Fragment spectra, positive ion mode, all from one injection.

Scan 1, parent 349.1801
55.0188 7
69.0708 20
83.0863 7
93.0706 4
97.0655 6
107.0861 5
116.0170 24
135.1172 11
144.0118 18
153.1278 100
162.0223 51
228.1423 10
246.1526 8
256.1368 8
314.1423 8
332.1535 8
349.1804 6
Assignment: C15H29N2O5S+; most likely C15H28N2O5S as [M+H]+. No structure assigned. Class: Carboxylic acids and derivatives. Estimated probability 0.76. RT 11.7 min.
Assigned peaks: 349.1804 C15H29N2O5S+ precursor; 332.1535 C15H26NO5S+; 314.1423 C15H24NO4S+; 256.1368 C13H22NO2S+; 246.1526 C12H24NO2S+; 228.1423 C12H22NOS+; 162.0223 C5H8NO3S+; 153.1278 C10H17O+; 144.0118 C5H6NO2S+; 135.1172 C10H15+; 116.0170 C4H6NOS+; 107.0861 C8H11+; 97.0655 C6H9O+; 93.0706 C7H9+; 83.0863 C6H11+; 69.0708 C5H9+; 55.0188 C3H3O+

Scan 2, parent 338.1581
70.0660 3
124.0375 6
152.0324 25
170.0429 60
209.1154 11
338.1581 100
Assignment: C15H25NNaO6+; most likely C15H25NO6 as [M+Na]+. No structure assigned. Class: Carboxylic acids and derivatives. Estimated probability 1.00. RT 11.7 min.
Assigned peaks: 338.1581 C15H25NNaO6+ precursor; 209.1154 C10H18NaO3+; 170.0429 C5H9NNaO4+; 152.0324 C5H7NNaO3+; 124.0375 C4H7NNaO2+; 70.0660 C4H8N+

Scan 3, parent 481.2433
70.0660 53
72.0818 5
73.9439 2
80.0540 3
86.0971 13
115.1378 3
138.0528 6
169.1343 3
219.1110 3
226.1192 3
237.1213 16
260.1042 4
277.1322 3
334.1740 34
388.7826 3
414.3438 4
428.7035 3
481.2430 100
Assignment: C24H34N4NaO5+; most likely C24H34N4O5 as [M+Na]+. No structure assigned. Class: Polypeptides. This ion alone may not settle the call. Estimated probability 0.92. RT 11.8 min.
Assigned peaks: 481.2430 C24H34N4NaO5+ precursor; 334.1740 C15H25N3NaO4+; 277.1322 C16H18N2NaO+; 260.1042 C13H14N3O3+; 237.1213 C10H18N2NaO3+; 226.1192 C10H16N3O3+; 219.1110 C10H16N2NaO2+; 169.1343 C9H17N2O+; 138.0528 C5H9NNaO2+; 86.0971 C5H12N+; 72.0818 C4H10N+; 70.0660 C4H8N+

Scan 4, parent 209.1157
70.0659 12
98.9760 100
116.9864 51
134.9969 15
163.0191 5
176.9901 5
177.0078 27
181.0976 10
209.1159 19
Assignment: Unknown. RT 12.0 min.

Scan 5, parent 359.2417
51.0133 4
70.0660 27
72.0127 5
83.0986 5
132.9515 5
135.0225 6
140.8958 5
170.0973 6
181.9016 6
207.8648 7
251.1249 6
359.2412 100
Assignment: No confident match or formula. RT 12.1 min.

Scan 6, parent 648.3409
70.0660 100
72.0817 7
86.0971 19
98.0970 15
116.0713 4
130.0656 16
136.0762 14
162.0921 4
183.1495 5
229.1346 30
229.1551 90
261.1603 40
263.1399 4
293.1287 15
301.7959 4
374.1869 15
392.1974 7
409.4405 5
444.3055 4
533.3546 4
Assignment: C35H46N5O7+; most likely C35H45N5O7 as [M+H]+. No structure assigned. Estimated probability 0.97. RT 12.1 min.
Assigned peaks: 392.1974 C23H26N3O3+; 374.1869 C23H24N3O2+; 293.1287 C18H17N2O2+; 263.1399 C14H19N2O3+; 261.1603 C15H21N2O2+; 229.1551 C11H21N2O3+; 229.1346 C14H17N2O+; 183.1495 C10H19N2O+; 162.0921 C10H12NO+; 136.0762 C8H10NO+; 130.0656 C9H8N+; 116.0713 C5H10NO2+; 98.0970 C6H12N+; 86.0971 C5H12N+; 72.0817 C4H10N+; 70.0660 C4H8N+

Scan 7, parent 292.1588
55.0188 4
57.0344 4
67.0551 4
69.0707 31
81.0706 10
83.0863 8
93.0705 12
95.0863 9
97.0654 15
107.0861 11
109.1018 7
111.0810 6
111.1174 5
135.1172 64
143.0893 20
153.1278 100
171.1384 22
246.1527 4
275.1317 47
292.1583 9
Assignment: Composition C13H26NO4S+; not identified further. Class: Carboxylic acids and derivatives. Estimated probability 0.99. RT 12.1 min.
Assigned peaks: 292.1583 C13H26NO4S+ precursor; 275.1317 C13H23O4S+; 246.1527 C12H24NO2S+; 171.1384 C10H19O2+; 153.1278 C10H17O+; 143.0893 C8H15S+; 135.1172 C10H15+; 111.1174 C8H15+; 111.0810 C7H11O+; 109.1018 C8H13+; 107.0861 C8H11+; 97.0654 C6H9O+; 95.0863 C7H11+; 93.0705 C7H9+; 83.0863 C6H11+; 81.0706 C6H9+; 69.0707 C5H9+; 67.0551 C5H7+; 57.0344 C3H5O+; 55.0188 C3H3O+

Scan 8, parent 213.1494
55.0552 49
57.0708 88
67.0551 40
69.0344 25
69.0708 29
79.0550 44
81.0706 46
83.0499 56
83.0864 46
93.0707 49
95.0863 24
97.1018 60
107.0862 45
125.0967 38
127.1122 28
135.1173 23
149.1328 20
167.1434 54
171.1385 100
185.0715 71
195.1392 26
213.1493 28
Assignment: Composition C12H21O3+; not identified further. Estimated probability 1.00. RT 12.3 min.
Assigned peaks: 213.1493 C12H21O3+ precursor; 195.1392 C12H19O2+; 171.1385 C10H19O2+; 167.1434 C11H19O+; 149.1328 C11H17+; 135.1173 C10H15+; 127.1122 C8H15O+; 125.0967 C8H13O+; 107.0862 C8H11+; 97.1018 C7H13+; 95.0863 C7H11+; 93.0707 C7H9+; 83.0864 C6H11+; 83.0499 C5H7O+; 81.0706 C6H9+; 79.0550 C6H7+; 69.0708 C5H9+; 69.0344 C4H5O+; 67.0551 C5H7+; 57.0708 C4H9+; 55.0552 C4H7+

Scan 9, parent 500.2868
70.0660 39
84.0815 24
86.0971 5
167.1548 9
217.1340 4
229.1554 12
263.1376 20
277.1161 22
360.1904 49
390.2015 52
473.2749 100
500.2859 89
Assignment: The ion is best explained as C24H37F3N5O3+. RT 12.3 min.
Assigned peaks: 500.2859 C24H37F3N5O3+ precursor; 473.2749 C23H36F3N4O3+; 390.2015 C18H27F3N3O3+; 360.1904 C17H25F3N3O2+; 263.1376 C12H18F3N2O+; 229.1554 C11H21N2O3+; 217.1340 C13H17N2O+; 167.1548 C10H19N2+; 86.0971 C5H12N+; 84.0815 C5H10N+; 70.0660 C4H8N+

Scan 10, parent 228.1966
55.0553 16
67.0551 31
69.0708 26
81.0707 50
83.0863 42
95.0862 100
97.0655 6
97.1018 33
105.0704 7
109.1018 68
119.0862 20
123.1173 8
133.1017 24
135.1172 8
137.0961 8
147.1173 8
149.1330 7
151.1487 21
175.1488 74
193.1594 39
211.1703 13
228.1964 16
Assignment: Composition C13H26NO2+; not identified further. Class: Fatty Acyls. Estimated probability 1.00. RT 12.4 min.
Assigned peaks: 228.1964 C13H26NO2+ precursor; 211.1703 C13H23O2+; 193.1594 C13H21O+; 175.1488 C13H19+; 151.1487 C11H19+; 149.1330 C11H17+; 147.1173 C11H15+; 135.1172 C10H15+; 133.1017 C10H13+; 123.1173 C9H15+; 119.0862 C9H11+; 109.1018 C8H13+; 105.0704 C8H9+; 97.1018 C7H13+; 97.0655 C6H9O+; 95.0862 C7H11+; 83.0863 C6H11+; 81.0707 C6H9+; 69.0708 C5H9+; 67.0551 C5H7+; 55.0553 C4H7+

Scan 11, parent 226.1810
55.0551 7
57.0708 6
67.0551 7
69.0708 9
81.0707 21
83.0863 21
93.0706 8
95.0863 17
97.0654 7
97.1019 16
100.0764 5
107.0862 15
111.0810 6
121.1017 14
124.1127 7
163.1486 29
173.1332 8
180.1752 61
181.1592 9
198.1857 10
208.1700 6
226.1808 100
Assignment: Composition C13H24NO2+; not identified further. Estimated probability 1.00. RT 12.4 min.
Assigned peaks: 226.1808 C13H24NO2+ precursor; 208.1700 C13H22NO+; 198.1857 C12H24NO+; 181.1592 C12H21O+; 180.1752 C12H22N+; 173.1332 C13H17+; 163.1486 C12H19+; 124.1127 C8H14N+; 121.1017 C9H13+; 111.0810 C7H11O+; 107.0862 C8H11+; 100.0764 C5H10NO+; 97.1019 C7H13+; 97.0654 C6H9O+; 95.0863 C7H11+; 93.0706 C7H9+; 83.0863 C6H11+; 81.0707 C6H9+; 69.0708 C5H9+; 67.0551 C5H7+; 57.0708 C4H9+; 55.0551 C4H7+

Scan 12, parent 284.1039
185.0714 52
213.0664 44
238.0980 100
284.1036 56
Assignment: C15H14N3O3+; most likely C15H13N3O3 as [M+H]+. No structure assigned. Estimated probability 1.00. RT 12.4 min.
Assigned peaks: 284.1036 C15H14N3O3+ precursor; 238.0980 C14H12N3O+; 213.0664 C12H9N2O2+; 185.0714 C11H9N2O+
Ranked candidates for C15H13N3O3 [M+H]+: 0.29 2-(9H-pyrido[3,4-b]indole-3-carbonylamino)propanoic acid, CC(NC(=O)c1cc2c(cn1)[nH]c1ccccc12)C(=O)O; 0.15 CC(NC(=O)c1nccc2c1[nH]c1ccccc12)C(=O)O (in silico); 0.56 other

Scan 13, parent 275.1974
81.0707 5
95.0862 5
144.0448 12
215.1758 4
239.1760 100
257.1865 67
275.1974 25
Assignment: C13H27N2O4+; most likely C13H26N2O4 as [M+H]+. No structure assigned. Estimated probability 0.96. RT 12.5 min.
Assigned peaks: 275.1974 C13H27N2O4+ precursor; 257.1865 C13H25N2O3+; 239.1760 C13H23N2O2+; 215.1758 C11H23N2O2+; 95.0862 C7H11+; 81.0707 C6H9+

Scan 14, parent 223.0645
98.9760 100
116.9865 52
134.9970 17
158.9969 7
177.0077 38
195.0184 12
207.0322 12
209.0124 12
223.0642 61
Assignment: No annotation. RT 12.5 min.

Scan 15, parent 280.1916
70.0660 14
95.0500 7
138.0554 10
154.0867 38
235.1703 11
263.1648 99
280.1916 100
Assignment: Composition C16H26NO3+; not identified further. Estimated probability 1.00. RT 12.6 min.
Assigned peaks: 280.1916 C16H26NO3+ precursor; 263.1648 C16H23O3+; 235.1703 C15H23O2+; 154.0867 C8H12NO2+; 138.0554 C7H8NO2+; 95.0500 C6H7O+; 70.0660 C4H8N+

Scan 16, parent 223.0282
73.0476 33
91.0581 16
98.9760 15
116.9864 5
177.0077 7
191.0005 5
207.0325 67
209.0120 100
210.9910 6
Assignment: Not annotated. RT 12.6 min.

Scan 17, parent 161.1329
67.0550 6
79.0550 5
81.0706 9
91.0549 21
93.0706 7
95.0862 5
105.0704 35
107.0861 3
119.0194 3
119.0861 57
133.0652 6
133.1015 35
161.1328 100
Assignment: Composition C12H17+; not identified further. Estimated probability 0.99. RT 12.7 min.
Assigned peaks: 161.1328 C12H17+ precursor; 133.1015 C10H13+; 119.0861 C9H11+; 107.0861 C8H11+; 105.0704 C8H9+; 95.0862 C7H11+; 93.0706 C7H9+; 91.0549 C7H7+; 81.0706 C6H9+; 79.0550 C6H7+; 67.0550 C5H7+

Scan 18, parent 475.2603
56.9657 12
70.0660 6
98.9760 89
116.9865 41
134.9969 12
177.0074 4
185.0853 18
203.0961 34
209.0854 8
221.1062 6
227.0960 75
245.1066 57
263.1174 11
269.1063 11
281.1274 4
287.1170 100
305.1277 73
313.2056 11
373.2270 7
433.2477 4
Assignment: Unassigned. RT 12.8 min.

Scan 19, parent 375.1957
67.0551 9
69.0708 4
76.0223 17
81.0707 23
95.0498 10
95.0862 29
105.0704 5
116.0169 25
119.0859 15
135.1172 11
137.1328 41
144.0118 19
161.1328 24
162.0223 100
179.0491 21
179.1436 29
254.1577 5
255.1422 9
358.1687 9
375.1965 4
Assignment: Tentative composition C17H31N2O5S+. Estimated probability 0.62. RT 12.8 min.
Assigned peaks: 375.1965 C17H31N2O5S+ precursor; 358.1687 C17H28NO5S+; 255.1422 C14H23O2S+; 254.1577 C14H24NOS+; 179.1436 C12H19O+; 162.0223 C5H8NO3S+; 161.1328 C12H17+; 144.0118 C5H6NO2S+; 137.1328 C10H17+; 135.1172 C10H15+; 119.0859 C9H11+; 116.0169 C4H6NOS+; 105.0704 C8H9+; 95.0862 C7H11+; 95.0498 C6H7O+; 81.0707 C6H9+; 76.0223 C2H6NS+; 69.0708 C5H9+; 67.0551 C5H7+

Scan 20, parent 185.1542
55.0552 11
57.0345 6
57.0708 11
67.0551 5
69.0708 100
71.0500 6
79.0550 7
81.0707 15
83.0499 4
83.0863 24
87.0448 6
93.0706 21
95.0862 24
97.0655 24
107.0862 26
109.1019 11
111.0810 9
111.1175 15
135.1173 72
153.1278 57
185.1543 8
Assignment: Composition C11H21O2+; not identified further. Estimated probability 1.00. RT 12.8 min.
Assigned peaks: 185.1543 C11H21O2+ precursor; 153.1278 C10H17O+; 135.1173 C10H15+; 111.1175 C8H15+; 111.0810 C7H11O+; 109.1019 C8H13+; 107.0862 C8H11+; 97.0655 C6H9O+; 95.0862 C7H11+; 93.0706 C7H9+; 87.0448 C4H7O2+; 83.0863 C6H11+; 83.0499 C5H7O+; 81.0707 C6H9+; 79.0550 C6H7+; 71.0500 C4H7O+; 69.0708 C5H9+; 67.0551 C5H7+; 57.0708 C4H9+; 57.0345 C3H5O+; 55.0552 C4H7+

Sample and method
Source: Pseudomonas vranovensis
Instrument: Q Exactive
Preparation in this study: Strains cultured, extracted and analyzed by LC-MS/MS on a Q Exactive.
Sample: strain: T-26
Dataset: Tiny Earth JGI strains Batch 1
